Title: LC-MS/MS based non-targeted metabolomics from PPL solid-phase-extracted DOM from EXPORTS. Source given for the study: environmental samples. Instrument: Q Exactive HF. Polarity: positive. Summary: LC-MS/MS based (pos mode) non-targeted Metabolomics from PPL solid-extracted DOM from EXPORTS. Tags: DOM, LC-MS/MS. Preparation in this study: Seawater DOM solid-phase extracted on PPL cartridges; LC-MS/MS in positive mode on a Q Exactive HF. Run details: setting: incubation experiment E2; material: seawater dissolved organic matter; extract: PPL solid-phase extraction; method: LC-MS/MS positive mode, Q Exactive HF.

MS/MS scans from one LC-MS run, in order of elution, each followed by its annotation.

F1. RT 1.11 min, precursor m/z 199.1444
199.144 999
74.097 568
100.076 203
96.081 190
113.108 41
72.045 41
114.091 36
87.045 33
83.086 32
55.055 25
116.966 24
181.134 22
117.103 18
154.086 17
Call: Composition C10H19N2O2+; not identified further.
Peak assignments: 55.055 C4H7+; 72.045 C3H6NO+; 74.097 C4H12N+; 83.086 C6H11+; 87.045 C4H7O2+; 96.081 C6H10N+; 100.076 C5H10NO+ (C5H9NO lost); 113.108 C6H13N2+ (C4H6O2 lost); 114.091 C6H12NO+ (C4H7NO lost); 199.144 C10H19N2O2+ (precursor)

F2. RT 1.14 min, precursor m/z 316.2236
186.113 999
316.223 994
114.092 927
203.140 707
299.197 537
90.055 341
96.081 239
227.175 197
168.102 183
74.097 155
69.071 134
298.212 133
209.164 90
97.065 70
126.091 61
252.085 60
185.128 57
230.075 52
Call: C15H30N3O4+; most likely C15H29N3O4 as [M+H]+. No structure assigned. Class: Carboxylic acids and derivatives.
Structure candidates for C15H29N3O4 [M+H]+, most likely first: 0.21 NCCCCCC(=O)NCCCCCC(=O)NCCC(=O)O (in silico); 0.79 none of these
Peak assignments: 69.071 C5H9+; 74.097 C4H12N+; 90.055 C3H8NO2+; 96.081 C6H10N+; 97.065 C6H9O+; 114.092 C6H12NO+; 126.091 C7H12NO+; 168.102 C9H14NO2+; 186.113 C9H16NO3+; 203.140 C9H19N2O3+; 299.197 C15H27N2O4+ (NH3 lost); 316.223 C15H30N3O4+ (precursor)

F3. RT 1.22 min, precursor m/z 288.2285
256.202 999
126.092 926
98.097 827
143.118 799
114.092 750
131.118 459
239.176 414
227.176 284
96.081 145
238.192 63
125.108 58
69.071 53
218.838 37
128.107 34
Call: Level 4: C14H29N3O3 | [M+H]+.
Peak assignments: 69.071 C5H9+; 96.081 C6H10N+; 98.097 C6H12N+; 114.092 C6H12NO+; 125.108 C7H13N2+; 126.092 C7H12NO+; 131.118 C6H15N2O+; 143.118 C7H15N2O+; 227.176 C12H23N2O2+ (C2H7NO lost); 238.192 C13H24N3O+ (CH6O2 lost); 239.176 C13H23N2O2+ (CH7NO lost); 256.202 C13H26N3O2+ (CH4O lost)

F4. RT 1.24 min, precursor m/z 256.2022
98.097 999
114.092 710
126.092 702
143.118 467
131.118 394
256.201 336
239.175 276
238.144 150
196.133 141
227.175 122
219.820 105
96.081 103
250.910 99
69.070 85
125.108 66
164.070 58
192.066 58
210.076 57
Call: Composition C13H26N3O2+; not identified further.
Peak assignments: 69.070 C5H9+; 96.081 C6H10N+; 98.097 C6H12N+; 114.092 C6H12NO+; 125.108 C7H13N2+; 126.092 C7H12NO+; 131.118 C6H15N2O+; 143.118 C7H15N2O+; 196.133 C11H18NO2+ (C2H8N2 lost); 256.201 C13H26N3O2+ (precursor)

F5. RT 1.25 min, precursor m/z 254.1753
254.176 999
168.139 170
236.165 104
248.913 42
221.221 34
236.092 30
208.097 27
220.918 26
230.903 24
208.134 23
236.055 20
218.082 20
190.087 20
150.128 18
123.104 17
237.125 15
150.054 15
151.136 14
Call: Composition C14H24NO3+; not identified further. This ion alone may not settle the call.
Peak assignments: 150.128 C10H16N+; 168.139 C10H18NO+ (C4H6O2 lost); 208.134 C12H18NO2+ (C2H6O lost); 236.165 C14H22NO2+ (H2O lost); 254.176 C14H24NO3+ (precursor)

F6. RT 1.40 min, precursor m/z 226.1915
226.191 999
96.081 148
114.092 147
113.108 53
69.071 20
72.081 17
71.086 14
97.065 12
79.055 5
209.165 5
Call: C12H24N3O+; most likely C12H23N3O as [M+H]+. No structure assigned.
Peak assignments: 69.071 C5H9+; 71.086 C5H11+; 72.081 C4H10N+; 96.081 C6H10N+; 97.065 C6H9O+; 113.108 C6H13N2+; 114.092 C6H12NO+; 226.191 C12H24N3O+ (precursor)

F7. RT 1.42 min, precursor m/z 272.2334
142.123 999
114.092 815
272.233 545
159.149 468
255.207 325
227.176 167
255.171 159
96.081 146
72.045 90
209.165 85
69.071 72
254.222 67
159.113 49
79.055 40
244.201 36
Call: C14H30N3O2+; most likely C14H29N3O2 as [M+H]+. No structure assigned.
Structure candidates for C14H29N3O2 [M+H]+, most likely first: 0.10 CN(C)C(=O)CCCCCNC(=O)CCCCCN (in silico); 0.09 6-amino-N-[6-(ethylamino)-6-oxohexyl]hexanamide, CCNC(=O)CCCCCNC(=O)CCCCCN; 0.81 none of these
Peak assignments: 69.071 C5H9+; 72.045 C3H6NO+; 79.055 C6H7+; 96.081 C6H10N+; 114.092 C6H12NO+; 142.123 C8H16NO+; 159.113 C7H15N2O2+; 159.149 C8H19N2O+; 209.165 C12H21N2O+ (C2H9NO lost); 227.176 C12H23N2O2+ (C2H7N lost); 255.207 C14H27N2O2+ (NH3 lost); 272.233 C14H30N3O2+ (precursor)

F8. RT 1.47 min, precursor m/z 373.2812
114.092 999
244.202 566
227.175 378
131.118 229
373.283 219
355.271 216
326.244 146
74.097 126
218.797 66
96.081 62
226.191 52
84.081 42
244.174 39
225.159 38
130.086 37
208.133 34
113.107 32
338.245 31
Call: C18H37N4O4+; most likely C18H36N4O4 as [M+H]+. No structure assigned.
Peak assignments: 74.097 C4H12N+; 84.081 C5H10N+; 96.081 C6H10N+; 114.092 C6H12NO+; 131.118 C6H15N2O+; 227.175 C12H23N2O2+; 244.202 C12H26N3O2+; 326.244 C17H32N3O3+ (CH5NO lost); 355.271 C18H35N4O3+ (H2O lost); 373.283 C18H37N4O4+ (precursor)

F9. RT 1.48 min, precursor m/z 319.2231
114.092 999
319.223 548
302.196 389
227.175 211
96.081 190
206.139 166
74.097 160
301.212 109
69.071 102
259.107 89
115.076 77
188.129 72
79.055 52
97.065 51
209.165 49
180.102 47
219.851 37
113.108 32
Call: C15H31N2O5+; most likely C15H30N2O5 as [M+H]+. No structure assigned. Class: Fatty Acyls.
Structure candidates for C15H30N2O5 [M+H]+, most likely first: 0.21 NCCCCCC(=O)NCCCCCC(=O)OCC(O)CO (in silico); 0.79 none of these
Peak assignments: 69.071 C5H9+; 74.097 C4H12N+; 79.055 C6H7+; 96.081 C6H10N+; 97.065 C6H9O+; 114.092 C6H12NO+; 115.076 C6H11O2+; 188.129 C9H18NO3+; 206.139 C9H20NO4+; 209.165 C12H21N2O+; 227.175 C12H23N2O2+ (C3H8O3 lost); 302.196 C15H28NO5+ (NH3 lost); 319.223 C15H31N2O5+ (precursor)

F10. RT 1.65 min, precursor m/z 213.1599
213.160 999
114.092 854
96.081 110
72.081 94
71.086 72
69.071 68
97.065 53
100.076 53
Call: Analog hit: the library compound | CC(=O)CC(C)=NCCN=C(C)CC(C)=O | [M+H]+ | delta -12.0000 | -C. Ion C11H21N2O2+, neutral C11H20N2O2. The formula is firmer than the structure.
Peak assignments: 69.071 C5H9+; 72.081 C4H10N+; 96.081 C6H10N+; 100.076 C5H10NO+; 114.092 C6H12NO+ (C5H9NO lost); 213.160 C11H21N2O2+ (precursor)

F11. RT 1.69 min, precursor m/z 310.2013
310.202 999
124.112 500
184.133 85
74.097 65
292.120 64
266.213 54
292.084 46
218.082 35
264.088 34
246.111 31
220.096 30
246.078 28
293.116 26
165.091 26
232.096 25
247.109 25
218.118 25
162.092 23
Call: Composition C17H28NO4+; not identified further.
Peak assignments: 74.097 C4H12N+; 124.112 C8H14N+; 162.092 C10H12NO+; 165.091 C10H13O2+; 266.213 C16H28NO2+ (CO2 lost); 310.202 C17H28NO4+ (precursor)

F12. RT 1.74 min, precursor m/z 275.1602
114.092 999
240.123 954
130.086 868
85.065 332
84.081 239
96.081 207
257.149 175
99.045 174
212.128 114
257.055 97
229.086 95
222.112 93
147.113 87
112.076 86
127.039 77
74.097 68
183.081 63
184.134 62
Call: Composition C12H23N2O5+; not identified further. Class: Carboxylic acids and derivatives.
Peak assignments: 74.097 C4H12N+; 84.081 C5H10N+; 85.065 C5H9O+; 96.081 C6H10N+; 99.045 C5H7O2+; 112.076 C6H10NO+; 114.092 C6H12NO+; 127.039 C6H7O3+; 130.086 C6H12NO2+; 147.113 C6H15N2O2+; 184.134 C10H18NO2+ (C2H5NO3 lost); 212.128 C11H18NO3+ (CH5NO2 lost); 222.112 C12H16NO3+ (2 H2O + NH3 lost); 240.123 C12H18NO4+ (H2O + NH3 lost)

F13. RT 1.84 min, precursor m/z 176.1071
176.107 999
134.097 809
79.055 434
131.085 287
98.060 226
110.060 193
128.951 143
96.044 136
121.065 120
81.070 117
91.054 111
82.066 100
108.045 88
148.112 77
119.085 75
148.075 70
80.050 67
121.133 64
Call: Composition C11H14NO+; not identified further.
Peak assignments: 79.055 C6H7+ (C5H7NO lost); 80.050 C5H6N+ (C6H8O lost); 81.070 C6H9+ (C5H5NO lost); 82.066 C5H8N+ (C6H6O lost); 91.054 C7H7+ (C4H7NO lost); 96.044 C5H6NO+ (C6H8 lost); 98.060 C5H8NO+ (C6H6 lost); 108.045 C6H6NO+ (C5H8 lost); 110.060 C6H8NO+ (C5H6 lost); 121.065 C8H9O+ (C3H5N lost); 131.085 C10H11+ (CH3NO lost); 134.097 C9H12N+ (C2H2O lost); 148.112 C10H14N+ (CO lost); 176.107 C11H14NO+ (precursor)

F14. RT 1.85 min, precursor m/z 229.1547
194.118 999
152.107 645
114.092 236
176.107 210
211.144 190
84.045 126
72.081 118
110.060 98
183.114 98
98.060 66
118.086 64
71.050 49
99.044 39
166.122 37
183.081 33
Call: Best ion formula, uncertain: C11H21N2O3+.
Peak assignments: 71.050 C4H7O+; 72.081 C4H10N+; 84.045 C4H6NO+; 98.060 C5H8NO+; 110.060 C6H8NO+; 114.092 C6H12NO+; 118.086 C5H12NO2+; 152.107 C9H14NO+ (C2H7NO2 lost); 176.107 C11H14NO+ (2 H2O + NH3 lost); 183.114 C9H15N2O2+ (C2H6O lost); 194.118 C11H16NO2+ (H2O + NH3 lost)

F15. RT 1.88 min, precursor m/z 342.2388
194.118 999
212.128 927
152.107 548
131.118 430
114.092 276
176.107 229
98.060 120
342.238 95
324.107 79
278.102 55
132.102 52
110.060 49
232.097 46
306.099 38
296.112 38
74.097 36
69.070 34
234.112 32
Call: C17H32N3O4+; most likely C17H31N3O4 as [M+H]+. No structure assigned.
Peak assignments: 98.060 C5H8NO+; 110.060 C6H8NO+; 114.092 C6H12NO+; 131.118 C6H15N2O+; 132.102 C6H14NO2+; 152.107 C9H14NO+; 176.107 C11H14NO+; 194.118 C11H16NO2+; 212.128 C11H18NO3+; 342.238 C17H32N3O4+ (precursor)

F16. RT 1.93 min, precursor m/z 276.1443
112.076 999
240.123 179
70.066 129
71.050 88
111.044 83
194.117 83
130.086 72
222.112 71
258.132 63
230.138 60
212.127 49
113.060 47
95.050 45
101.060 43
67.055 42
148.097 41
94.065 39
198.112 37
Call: C12H22NO6+; most likely C12H21NO6 as [M+H]+. No structure assigned.
Peak assignments: 67.055 C5H7+; 70.066 C4H8N+; 71.050 C4H7O+; 95.050 C6H7O+; 101.060 C5H9O2+; 111.044 C6H7O2+; 112.076 C6H10NO+; 113.060 C6H9O2+; 130.086 C6H12NO2+; 148.097 C6H14NO3+; 194.117 C11H16NO2+ (CH6O4 lost); 222.112 C12H16NO3+ (3 H2O lost)

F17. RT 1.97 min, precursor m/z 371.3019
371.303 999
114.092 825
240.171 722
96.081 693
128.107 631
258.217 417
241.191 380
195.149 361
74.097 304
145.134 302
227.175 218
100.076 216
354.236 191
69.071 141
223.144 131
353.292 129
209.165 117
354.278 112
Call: C19H39N4O3+; most likely C19H38N4O3 as [M+H]+. No structure assigned. Class: Carboxylic acids and derivatives.
Peak assignments: 69.071 C5H9+; 74.097 C4H12N+; 96.081 C6H10N+; 100.076 C5H10NO+; 114.092 C6H12NO+; 128.107 C7H14NO+; 145.134 C7H17N2O+; 195.149 C11H19N2O+; 209.165 C12H21N2O+; 227.175 C12H23N2O2+; 240.171 C12H22N3O2+; 353.292 C19H37N4O2+ (H2O lost); 371.303 C19H39N4O3+ (precursor)

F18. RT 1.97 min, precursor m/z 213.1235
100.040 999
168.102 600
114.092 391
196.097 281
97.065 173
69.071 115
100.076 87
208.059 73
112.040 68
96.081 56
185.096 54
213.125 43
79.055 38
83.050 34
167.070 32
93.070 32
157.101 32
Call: C10H17N2O3+; most likely C10H16N2O3 as [M+H]+. No structure assigned.
Peak assignments: 69.071 C5H9+; 96.081 C6H10N+; 97.065 C6H9O+; 100.040 C4H6NO2+; 100.076 C5H10NO+; 112.040 C5H6NO2+; 114.092 C6H12NO+ (C4H5NO2 lost); 168.102 C9H14NO2+ (CH3NO lost); 196.097 C10H14NO3+ (NH3 lost); 213.125 C10H17N2O3+ (precursor)

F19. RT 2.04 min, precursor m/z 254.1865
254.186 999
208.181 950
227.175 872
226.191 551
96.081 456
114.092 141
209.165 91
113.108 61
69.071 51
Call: Composition C13H24N3O2+; not identified further.
Peak assignments: 69.071 C5H9+; 96.081 C6H10N+; 113.108 C6H13N2+; 114.092 C6H12NO+; 208.181 C12H22N3+ (CH2O2 lost); 209.165 C12H21N2O+ (CH3NO lost); 226.191 C12H24N3O+ (CO lost); 227.175 C12H23N2O2+ (HCN lost); 254.186 C13H24N3O2+ (precursor)

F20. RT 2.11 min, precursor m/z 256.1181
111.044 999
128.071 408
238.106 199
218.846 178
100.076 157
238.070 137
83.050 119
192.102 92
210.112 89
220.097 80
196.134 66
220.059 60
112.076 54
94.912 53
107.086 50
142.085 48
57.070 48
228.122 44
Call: Composition C12H18NO5+; not identified further.
Peak assignments: 57.070 C4H9+; 83.050 C5H7O+; 100.076 C5H10NO+; 107.086 C8H11+; 111.044 C6H7O2+; 112.076 C6H10NO+; 128.071 C6H10NO2+; 192.102 C11H14NO2+ (CH2O2 + H2O lost); 210.112 C11H16NO3+ (CH2O2 lost); 220.097 C12H14NO3+ (2 H2O lost)

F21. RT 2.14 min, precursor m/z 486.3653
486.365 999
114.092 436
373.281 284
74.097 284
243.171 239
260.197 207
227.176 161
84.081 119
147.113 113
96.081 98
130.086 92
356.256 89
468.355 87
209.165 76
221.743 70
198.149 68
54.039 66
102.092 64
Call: C24H48N5O5+; most likely C24H47N5O5 as [M+H]+. No structure assigned. Class: Carboxylic acids and derivatives.
Peak assignments: 74.097 C4H12N+; 84.081 C5H10N+; 96.081 C6H10N+; 102.092 C5H12NO+; 114.092 C6H12NO+; 130.086 C6H12NO2+; 147.113 C6H15N2O2+; 198.149 C11H20NO2+; 209.165 C10H19N5+•; 227.176 C12H23N2O2+; 243.171 C12H23N2O3+; 260.197 C12H26N3O3+; 356.256 C18H34N3O4+; 373.281 C18H37N4O4+; 468.355 C24H46N5O4+ (H2O lost); 486.365 C24H48N5O5+ (precursor)

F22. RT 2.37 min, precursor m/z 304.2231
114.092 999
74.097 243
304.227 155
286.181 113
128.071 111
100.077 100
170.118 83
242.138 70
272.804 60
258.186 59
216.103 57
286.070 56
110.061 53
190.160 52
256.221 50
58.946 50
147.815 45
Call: Composition C14H30N3O4+; not identified further. This ion alone may not settle the call.
Peak assignments: 74.097 C4H12N+; 100.077 C5H10NO+; 110.061 C6H8NO+; 114.092 C6H12NO+; 128.071 C6H10NO2+; 170.118 C9H16NO2+; 190.160 C13H20N+; 304.227 C14H30N3O4+ (precursor)

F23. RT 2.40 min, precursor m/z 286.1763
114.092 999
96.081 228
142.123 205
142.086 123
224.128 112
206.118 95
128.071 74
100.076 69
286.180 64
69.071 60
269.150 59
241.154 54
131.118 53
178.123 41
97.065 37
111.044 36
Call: Composition C13H24N3O4+; not identified further.
Peak assignments: 69.071 C5H9+; 96.081 C6H10N+; 100.076 C5H10NO+; 114.092 C6H12NO+; 128.071 C6H10NO2+; 131.118 C6H15N2O+; 142.086 C7H12NO2+; 142.123 C8H16NO+; 178.123 C11H16NO+; 206.118 C12H16NO2+ (CH8N2O2 lost); 224.128 C12H18NO3+ (CH6N2O lost); 269.150 C13H21N2O4+ (NH3 lost); 286.180 C13H24N3O4+ (precursor)

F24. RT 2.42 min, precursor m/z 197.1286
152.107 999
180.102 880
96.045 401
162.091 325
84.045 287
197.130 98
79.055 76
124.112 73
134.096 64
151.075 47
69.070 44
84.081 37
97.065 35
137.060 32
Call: Composition C10H17N2O2+; not identified further.
Peak assignments: 69.070 C5H9+; 79.055 C6H7+; 84.045 C4H6NO+; 96.045 C5H6NO+; 124.112 C8H14N+ (C2H3NO2 lost); 134.096 C9H12N+ (CH5NO2 lost); 151.075 C9H11O2+ (CH6N2 lost); 152.107 C9H14NO+ (CH3NO lost); 162.091 C10H12NO+ (H2O + NH3 lost); 180.102 C10H14NO2+ (NH3 lost); 197.130 C10H17N2O2+ (precursor)

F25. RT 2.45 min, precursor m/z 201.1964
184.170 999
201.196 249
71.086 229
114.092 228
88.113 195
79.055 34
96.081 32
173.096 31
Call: C11H25N2O+; most likely C11H24N2O as [M+H]+. No structure assigned.
Structure candidates for C11H24N2O [M+H]+, most likely first: 0.23 6-amino-N-(2-methylbutyl)hexanamide, CCC(C)CNC(=O)CCCCCN; 0.08 6-amino-N-(3-methylbutyl)hexanamide, CC(C)CCNC(=O)CCCCCN; 0.69 none of these
Peak assignments: 71.086 C5H11+; 88.113 C5H14N+; 114.092 C6H12NO+ (C5H13N lost); 184.170 C11H22NO+ (NH3 lost); 201.196 C11H25N2O+ (precursor)

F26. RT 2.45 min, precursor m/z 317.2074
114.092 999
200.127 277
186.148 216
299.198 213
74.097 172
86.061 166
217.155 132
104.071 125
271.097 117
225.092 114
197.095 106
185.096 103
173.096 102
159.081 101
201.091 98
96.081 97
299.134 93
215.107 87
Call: C15H29N2O5+; most likely C15H28N2O5 as [M+H]+. No structure assigned.
Structure candidates for C15H28N2O5 [M+H]+, most likely first: 0.12 CC(C)(C)OC(=O)NCCCCCC(=O)NCCCC(=O)O; 0.88 none of these
Peak assignments: 74.097 C4H12N+; 86.061 C4H8NO+; 96.081 C6H10N+; 104.071 C4H10NO2+; 114.092 C6H12NO+; 159.081 C11H11O+; 173.096 C12H13O+; 185.096 C13H13O+; 217.155 C10H21N2O3+; 299.198 C15H27N2O4+ (H2O lost)

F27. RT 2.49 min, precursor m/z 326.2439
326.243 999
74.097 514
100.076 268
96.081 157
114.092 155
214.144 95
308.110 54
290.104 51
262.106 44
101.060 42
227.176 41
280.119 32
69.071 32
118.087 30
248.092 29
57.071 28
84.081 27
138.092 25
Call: Composition C17H32N3O3+; not identified further.
Peak assignments: 57.071 C4H9+; 69.071 C5H9+; 74.097 C4H12N+; 84.081 C5H10N+; 96.081 C6H10N+; 100.076 C5H10NO+; 101.060 C5H9O2+; 114.092 C6H12NO+; 118.087 C5H12NO2+; 138.092 C8H12NO+; 214.144 C11H20NO3+; 227.176 C12H23N2O2+ (C5H9NO lost); 326.243 C17H32N3O3+ (precursor)

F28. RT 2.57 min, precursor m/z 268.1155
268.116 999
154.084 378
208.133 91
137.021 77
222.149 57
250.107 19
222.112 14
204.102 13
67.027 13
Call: C11H19NNaO5+; most likely C11H19NO5 as [M+Na]+. No structure assigned.
Peak assignments: 137.021 C5H6NaO3+; 154.084 C6H13NNaO2+; 268.116 C11H19NNaO5+ (precursor)

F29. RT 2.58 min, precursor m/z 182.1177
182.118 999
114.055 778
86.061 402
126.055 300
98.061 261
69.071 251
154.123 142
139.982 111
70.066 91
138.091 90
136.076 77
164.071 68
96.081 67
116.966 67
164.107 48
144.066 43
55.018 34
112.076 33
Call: Composition C10H16NO2+; not identified further.
Peak assignments: 55.018 C3H3O+; 69.071 C5H9+; 70.066 C4H8N+; 86.061 C4H8NO+ (C6H8O lost); 96.081 C6H10N+ (C4H6O2 lost); 98.061 C5H8NO+ (C5H8O lost); 112.076 C6H10NO+ (C4H6O lost); 114.055 C5H8NO2+ (C5H8 lost); 126.055 C6H8NO2+ (C4H8 lost); 136.076 C8H10NO+ (C2H6O lost); 154.123 C9H16NO+ (CO lost); 182.118 C10H16NO2+ (precursor)
